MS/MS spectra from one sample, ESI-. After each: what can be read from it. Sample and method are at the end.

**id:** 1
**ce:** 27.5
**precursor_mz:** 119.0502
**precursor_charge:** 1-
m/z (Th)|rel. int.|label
91.0554|25|C7H7- (CO lost)
95.8719|11|
101.0397|296|C8H5- (H2O lost)
117.0346|144|
119.0502|999|precursor
Call: Ion C8H7O-, likely [M-H]- of C8H8O; structure open. Estimated probability 0.99.
Structure candidates for C8H8O [M-H]-, most likely first: Phenylacetaldehyde, O=CCc1ccccc1 (0.38); Acetophenone, CC(=O)c1ccccc1 (0.10); cyclooctatetraenol, OC1=CC=CC=CC=C1 (0.07); none of these (0.45)

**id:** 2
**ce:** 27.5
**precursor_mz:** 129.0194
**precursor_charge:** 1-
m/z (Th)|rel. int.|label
55.0187|164|C3H3O- (C2H2O3 lost)
57.0345|599|C3H5O- (C2O3 lost)
67.0189|999|C4H3O- (CH2O3 lost)
68.9982|170|C3HO2- (C2H4O2 lost)
71.0137|232|C3H3O2- (C2H2O2 lost)
73.0294|115|C3H5O2- (C2O2 lost)
83.0136|155|C4H3O2- (CH2O2 lost)
85.0294|360|C4H5O2- (CO2 lost)
88.0403|110|
129.0195|573|precursor
Call: Composition C5H5O4-; not identified further. Estimated probability 1.00.

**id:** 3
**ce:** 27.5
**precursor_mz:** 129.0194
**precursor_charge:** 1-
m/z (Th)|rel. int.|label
55.0187|99|C3H3O- (C2H2O3 lost)
57.0345|445|C3H5O- (C2O3 lost)
67.0189|999|C4H3O- (CH2O3 lost)
68.9983|237|C3HO2- (C2H4O2 lost)
71.0139|148|C3H3O2- (C2H2O2 lost)
71.0261|79|
72.9929|99|C2HO3- (C3H4O lost)
73.0293|119|C3H5O2- (C2O2 lost)
85.0294|218|C4H5O2- (CO2 lost)
129.0192|326|precursor
Call: Composition C5H5O4-; not identified further. Estimated probability 1.00.

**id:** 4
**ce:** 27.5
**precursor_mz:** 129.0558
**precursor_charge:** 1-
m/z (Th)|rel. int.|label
55.0186|65|
57.0345|94|
67.0188|73|C4H3O- (C2H6O2 lost)
68.9981|55|
83.0500|49|C5H7O- (CH2O2 lost)
85.0294|304|C4H5O2- (C2H4O lost)
85.0658|999|C5H9O- (CO2 lost)
101.0244|110|
111.0449|88|C6H7O2- (H2O lost)
129.0557|280|precursor
Call: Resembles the [M-H]- spectrum of Hydroxycaproic acid (CCCCC(O)C(=O)O, m/z 131.0714); the precursor differs by -H2. Likely C6H10O3, observed as [M-H]-. Most simply two fewer hydrogens (one more ring or double bond), position undetermined. The formula is firmer than the structure. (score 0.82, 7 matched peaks).

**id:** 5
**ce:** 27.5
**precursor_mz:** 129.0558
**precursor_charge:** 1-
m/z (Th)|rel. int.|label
85.0295|305|C4H5O2- (C2H4O lost)
85.0660|155|C5H9O- (CO2 lost)
129.0557|999|precursor
Call: Ion C6H9O3-, likely [M-H]- of C6H10O3; structure open. Estimated probability 0.97.
Structure candidates for C6H10O3 [M-H]-, most likely first: 2-Oxohexanoic acid, CCCCC(=O)C(=O)O (0.11); 2,4-dimethyloxetane-3-carboxylic acid, CC1OC(C)C1C(=O)O (0.09); 5-Hydroxy-2-hexensaure, CC(O)CC=CC(=O)O (0.06); none of these (0.74)

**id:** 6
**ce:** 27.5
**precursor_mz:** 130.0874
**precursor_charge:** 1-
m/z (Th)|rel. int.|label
59.0137|11|C2H3O2- (C4H9N lost)
73.0295|12|C3H5O2- (C3H7N lost)
111.9827|6|
130.0873|999|precursor
Call: Ion C6H12NO2-, likely [M-H]- of C6H13NO2; structure open. Estimated probability 0.94.

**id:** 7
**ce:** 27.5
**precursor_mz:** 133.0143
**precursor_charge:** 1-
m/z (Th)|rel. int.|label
71.0138|658|C3H3O2- (CH2O3 lost)
72.9931|151|C2HO3- (C2H4O2 lost)
89.0244|73|C3H5O3- (CO2 lost)
115.0036|999|C4H3O4- (H2O lost)
133.0143|268|precursor
Call: Composition C4H5O5-; not identified further. Estimated probability 1.00.

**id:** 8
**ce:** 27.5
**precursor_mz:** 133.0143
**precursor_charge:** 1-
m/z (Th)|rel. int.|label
71.0138|620|C3H3O2- (CH2O3 lost)
72.9930|153|C2HO3- (C2H4O2 lost)
89.0245|97|C3H5O3- (CO2 lost)
107.0363|33|
115.0037|999|C4H3O4- (H2O lost)
116.0070|39|
133.0143|287|precursor
Call: Neutral formula C4H6O5 ([M-H]-); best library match Malic acid, SMILES O=C(O)CC(O)C(=O)O. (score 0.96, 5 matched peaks).

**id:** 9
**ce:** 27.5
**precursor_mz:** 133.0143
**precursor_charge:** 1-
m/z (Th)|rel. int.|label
71.0138|565|C3H3O2- (CH2O3 lost)
72.9930|128|C2HO3- (C2H4O2 lost)
89.0245|76|C3H5O3- (CO2 lost)
115.0037|999|C4H3O4- (H2O lost)
133.0141|291|precursor
Call: Putatively Malic acid (C4H6O5, [M-H]-): O=C(O)CC(O)C(=O)O. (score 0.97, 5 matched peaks).

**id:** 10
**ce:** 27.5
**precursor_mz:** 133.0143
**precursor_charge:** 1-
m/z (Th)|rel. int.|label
71.0138|648|C3H3O2- (CH2O3 lost)
72.9930|158|C2HO3- (C2H4O2 lost)
89.0244|79|C3H5O3- (CO2 lost)
115.0037|999|C4H3O4- (H2O lost)
133.0142|263|precursor
Call: Composition C4H5O5-; not identified further. Estimated probability 1.00.

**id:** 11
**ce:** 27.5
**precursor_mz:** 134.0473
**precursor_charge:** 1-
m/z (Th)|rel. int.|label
92.0255|67|C4H2N3- (CH2N2 lost)
107.0364|259|C4H3N4- (HCN lost)
108.0397|8|
134.0473|999|precursor
Call: Adenine, Nc1nc[nH]c2ncnc1-2; C5H5N5, [M-H]-. No standard was run. Estimated probability 0.95.
Structure candidates for C5H5N5 [M-H]-, most likely first: Adenine, Nc1nc[nH]c2ncnc1-2 (0.95); none of these (0.05)

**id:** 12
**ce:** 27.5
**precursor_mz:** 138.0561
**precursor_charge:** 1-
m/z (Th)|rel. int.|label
67.0188|32|C4H3O- (C3H5NO lost)
93.0346|26|
94.0379|80|
95.0502|35|C6H7O- (HNCO lost)
108.0215|50|
111.0088|120|
123.0326|766|C6H5NO2-•
124.0360|33|
138.0560|999|precursor
Call: Composition C7H8NO2-; not identified further. Estimated probability 1.00.

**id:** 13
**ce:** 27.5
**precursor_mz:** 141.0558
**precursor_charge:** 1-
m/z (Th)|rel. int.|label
55.0187|48|C3H3O- (C4H6O2 lost)
59.0138|185|C2H3O2- (C5H6O lost)
68.9982|271|C3HO2- (C4H8O lost)
85.0295|72|C4H5O2- (C3H4O lost)
95.0138|90|C5H3O2- (C2H6O lost)
111.0089|118|C5H3O3- (C2H6 lost)
111.0451|216|C6H7O2- (CH2O lost)
113.0247|41|C5H5O3- (C2H4 lost)
123.0089|42|
141.0558|999|precursor
Call: Composition C7H9O3-; not identified further. Estimated probability 0.99.

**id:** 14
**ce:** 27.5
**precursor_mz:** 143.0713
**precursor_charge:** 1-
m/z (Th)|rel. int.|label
57.0344|396|C3H5O- (C4H6O2 lost)
71.0502|390|C4H7O- (C3H4O2 lost)
99.0815|999|C6H11O- (CO2 lost)
100.0848|35|
143.0713|155|precursor
Call: Ion C7H11O3-, likely [M-H]- of C7H12O3; structure open. Estimated probability 0.95.

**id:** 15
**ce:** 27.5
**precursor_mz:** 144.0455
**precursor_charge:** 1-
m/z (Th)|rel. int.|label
99.0814|10|
101.0243|7|
116.0506|16|C8H6N- (CO lost)
126.0349|9|
144.0455|999|precursor
Call: Ion C9H6NO-, likely [M-H]- of C9H7NO; structure open. Estimated probability 0.98.
Structure candidates for C9H7NO [M-H]-, most likely first: Indole-3-carboxaldehyde, O=Cc1c[nH]c2ccccc12 (0.41); none of these (0.59)

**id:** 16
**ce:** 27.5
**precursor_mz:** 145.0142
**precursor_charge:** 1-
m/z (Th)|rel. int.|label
52.0689|58|
57.0342|160|C3H5O- (C2O4 lost)
71.0136|180|C3H3O2- (C2H2O3 lost)
73.0294|145|C3H5O2- (C2O3 lost)
87.0089|95|C3H3O3- (C2H2O2 lost)
101.0244|999|C4H5O3- (CO2 lost)
102.0276|70|
102.0563|114|
115.0035|131|C4H3O4- (CH2O lost)
145.0144|132|precursor
Call: Ion C5H5O5-, likely [M-H]- of C5H6O5; structure open. Estimated probability 0.99.
Structure candidates for C5H6O5 [M-H]-, most likely first: Alpha-ketoglutaric acid, O=C(O)CCC(=O)C(=O)O (0.38); 2-(carboxymethyl)oxirane-2-carboxylic acid, O=C(O)CC1(C(=O)O)CO1 (0.06); 5-hydroxy-2,4-dioxopentanoic acid, O=C(CO)CC(=O)C(=O)O (0.04); oxetane-2,3-dicarboxylic acid, O=C(O)C1COC1C(=O)O (0.04); none of these (0.48)

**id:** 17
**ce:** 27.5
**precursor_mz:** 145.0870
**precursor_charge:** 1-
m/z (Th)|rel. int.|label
99.0815|999|C6H11O- (CH2O2 lost)
145.0870|538|precursor
Call: Composition C7H13O3-; not identified further. Estimated probability 1.00.

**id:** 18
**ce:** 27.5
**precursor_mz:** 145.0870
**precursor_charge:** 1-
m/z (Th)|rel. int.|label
99.0815|999|C6H11O- (CH2O2 lost)
100.0847|36|
145.0869|524|precursor
Call: Composition C7H13O3-; not identified further. Estimated probability 1.00.

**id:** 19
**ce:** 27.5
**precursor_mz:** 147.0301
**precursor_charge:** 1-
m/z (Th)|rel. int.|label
57.0344|141|C3H5O- (C2H2O4 lost)
59.0137|999|C2H3O2- (C3H4O3 lost)
71.0137|252|C3H3O2- (C2H4O3 lost)
72.9931|90|C2HO3- (C3H6O2 lost)
75.0087|307|C2H3O3- (C3H4O2 lost)
89.0244|106|C3H5O3- (C2H2O2 lost)
103.0593|210|
129.0192|114|C5H5O4- (H2O lost)
129.0388|109|
147.0300|115|precursor
Call: Level 3: related to the [M-H-H2O]- ion of Gluconic acid, O=C(O)C(O)C(O)C(O)C(O)CO, with -CH2O (-30.0106 Da). That gives C5H7O5-. Treat the relationship as a lead only.

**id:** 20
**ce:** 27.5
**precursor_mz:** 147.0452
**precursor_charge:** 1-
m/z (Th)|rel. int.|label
59.0137|119|C2H3O2- (C7H4 lost)
71.0137|228|C3H3O2- (C6H4 lost)
75.0089|65|
99.0088|93|
103.0553|236|C8H7- (CO2 lost)
119.0500|190|C8H7O- (CO lost)
121.0301|61|C7H5O2- (C2H2 lost)
147.0451|999|precursor
Call: Composition C9H7O2-; not identified further. Estimated probability 1.00.

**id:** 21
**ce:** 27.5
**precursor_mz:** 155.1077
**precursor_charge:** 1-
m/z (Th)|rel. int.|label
69.9683|7|
69.9723|8|
73.0294|59|C3H5O2- (C6H10 lost)
135.0814|5|
137.0970|44|C9H13O- (H2O lost)
140.0108|5|
155.1077|999|precursor
Call: Composition C9H15O2-; not identified further. Estimated probability 1.00.

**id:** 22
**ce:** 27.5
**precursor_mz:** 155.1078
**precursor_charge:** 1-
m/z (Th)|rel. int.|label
55.0187|7|C3H3O- (C6H12O lost)
59.0137|14|C2H3O2- (C7H12 lost)
73.0294|64|C3H5O2- (C6H10 lost)
83.0138|14|C4H3O2- (C5H12 lost)
85.0295|13|C4H5O2- (C5H10 lost)
113.0243|12|
114.0560|14|
137.0972|42|C9H13O- (H2O lost)
140.0113|12|
155.1077|999|precursor
Call: Composition C9H15O2-; not identified further. Estimated probability 1.00.

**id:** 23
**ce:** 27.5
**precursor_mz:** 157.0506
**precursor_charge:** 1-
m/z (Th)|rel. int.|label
85.0294|31|
113.0608|999|C6H9O2- (CO2 lost)
114.0641|31|
157.0505|100|precursor
Call: Ion C7H9O4-, likely [M-H]- of C7H10O4; structure open. Estimated probability 0.98.
Structure candidates for C7H10O4 [M-H]-, most likely first: 2-ethylpent-2-enedioic acid, CCC(=CCC(=O)O)C(=O)O (0.08); hept-2-enedioic acid, O=C(O)C=CCCCC(=O)O (0.06); none of these (0.86)

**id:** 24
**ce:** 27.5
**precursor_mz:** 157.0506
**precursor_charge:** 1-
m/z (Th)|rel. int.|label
85.0294|65|C4H5O2- (C3H4O2 lost)
113.0608|999|C6H9O2- (CO2 lost)
157.0506|92|precursor
Call: Ion C7H9O4-, likely [M-H]- of C7H10O4; structure open. Estimated probability 0.98.
Structure candidates for C7H10O4 [M-H]-, most likely first: 2-ethylpent-2-enedioic acid, CCC(=CCC(=O)O)C(=O)O (0.08); hept-2-enedioic acid, O=C(O)C=CCCCC(=O)O (0.06); none of these (0.86)

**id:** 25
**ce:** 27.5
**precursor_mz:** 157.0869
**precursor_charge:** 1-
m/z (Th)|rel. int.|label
59.0137|202|C2H3O2- (C6H10O lost)
71.0138|146|C3H3O2- (C5H10O lost)
84.9931|119|C3HO3- (C5H12 lost)
99.0087|25|C4H3O3- (C4H10 lost)
109.0658|67|C7H9O- (CH4O2 lost)
111.0814|38|C7H11O- (CH2O2 lost)
127.0036|87|
127.0764|351|C7H11O2- (CH2O lost)
139.0764|268|C8H11O2- (H2O lost)
157.0868|999|precursor
Call: Composition C8H13O3-; not identified further. Estimated probability 1.00.

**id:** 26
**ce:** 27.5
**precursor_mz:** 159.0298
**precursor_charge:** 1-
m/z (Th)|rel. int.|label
55.0187|96|C3H3O- (C3H4O4 lost)
57.0345|253|C3H5O- (C3H2O4 lost)
58.0060|38|
71.0137|47|C3H3O2- (C3H4O3 lost)
83.0138|999|C4H3O2- (C2H4O3 lost)
85.0294|106|C4H5O2- (C2H2O3 lost)
87.0451|155|C4H7O2- (C2O3 lost)
99.0090|41|C4H3O3- (C2H4O2 lost)
127.0035|70|C5H3O4- (CH4O lost)
159.0300|44|precursor
Call: Ion C6H7O5-, likely [M-H]- of C6H8O5; structure open. Estimated probability 0.98.

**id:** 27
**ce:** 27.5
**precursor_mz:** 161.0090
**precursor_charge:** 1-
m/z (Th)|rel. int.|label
59.0138|443|C2H3O2- (C3H2O4 lost)
71.0138|999|C3H3O2- (C2H2O4 lost)
72.9930|80|C2HO3- (C3H4O3 lost)
73.0294|200|C3H5O2- (C2O4 lost)
85.0295|335|
87.0087|550|C3H3O3- (C2H2O3 lost)
89.0245|97|C3H5O3- (C2O3 lost)
99.0088|420|C4H3O3- (CH2O3 lost)
101.0245|105|
131.0349|179|
Call: Ion C5H5O6-, likely [M-H]- of C5H6O6; structure open. Estimated probability 0.96.

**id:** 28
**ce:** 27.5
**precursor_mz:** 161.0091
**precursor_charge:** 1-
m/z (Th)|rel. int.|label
59.0138|476|C2H3O2- (C3H2O4 lost)
71.0138|999|C3H3O2- (C2H2O4 lost)
73.0295|221|C3H5O2- (C2O4 lost)
83.0137|100|C4H3O2- (CH2O4 lost)
85.0294|403|
87.0087|578|C3H3O3- (C2H2O3 lost)
89.0244|126|C3H5O3- (C2O3 lost)
99.0088|357|C4H3O3- (CH2O3 lost)
101.0243|164|
131.0350|202|
Call: Ion C5H5O6-, likely [M-H]- of C5H6O6; structure open. Estimated probability 0.96.

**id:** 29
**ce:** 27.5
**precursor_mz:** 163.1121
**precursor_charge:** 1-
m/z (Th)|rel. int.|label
61.9883|137|
116.9208|84|
118.9926|66|
119.0503|328|C8H7O- (C3H8 lost)
125.0239|11|
135.0453|13|
163.1128|999|precursor
Call: Composition C11H15O-; not identified further. Estimated probability 0.91.

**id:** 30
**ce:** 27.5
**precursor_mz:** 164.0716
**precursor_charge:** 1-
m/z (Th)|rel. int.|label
72.0090|358|C2H2NO2- (C7H8 lost)
103.0552|61|C8H7- (CH3NO2 lost)
147.0451|999|C9H7O2- (NH3 lost)
148.0486|40|
164.0715|556|precursor
Call: Phenylalanine, NC(Cc1ccccc1)C(=O)O; C9H11NO2, [M-H]-. No standard was run. Estimated probability 0.97.
Structure candidates for C9H11NO2 [M-H]-, most likely first: Phenylalanine, NC(Cc1ccccc1)C(=O)O (0.97); none of these (0.03)

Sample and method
Source given for the study: Solanum nigrum
Acquired on: Q Exactive
Data set: Reference metabolome of Solanum nigrum, several tissues, redundant spectra removed
